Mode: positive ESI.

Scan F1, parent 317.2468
55.0540 38 C4H7+
57.0696 49 C4H9+
67.0536 41 C5H7+
69.0696 38 C5H9+
81.0702 43 C6H9+
91.0537 100 C7H7+
93.0694 39 C7H9+
95.0835 34
105.0698 61 C8H9+
107.0823 35
109.1009 32 C8H13+
119.0849 81 C9H11+ loss of C12H22O2
121.1010 55 C9H13+ loss of C12H20O2
129.0686 47 C10H9+ loss of C11H24O2
131.0855 70 C10H11+ loss of C11H22O2
141.0699 30 C11H9+ loss of C10H24O2
145.1005 45 C11H13+ loss of C10H20O2
151.1121 75 C10H15O+ loss of C11H18O
169.1000 43 C13H13+ loss of C8H20O2
173.1326 47 C13H17+ loss of C8H16O2
175.1483 36 C13H19+ loss of C8H14O2
177.1272 93 C12H17O+ loss of C9H16O
183.1158 39
201.1623 48
215.1405 40
243.2101 38 C18H27+ loss of C3H6O2
285.2211 37 C20H29O+ loss of CH4O
317.2478 87 C21H33O2+ precursor
Interpretation: Composition C21H33O2+; not identified further. Estimated probability 0.98.

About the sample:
Organism or sample type: Homo sapiens
Acquired on: 6545 Q-TOF LC/MS
Data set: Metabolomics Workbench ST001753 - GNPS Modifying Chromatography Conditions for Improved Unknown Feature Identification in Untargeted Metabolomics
Keywords: GNPS
MassIVE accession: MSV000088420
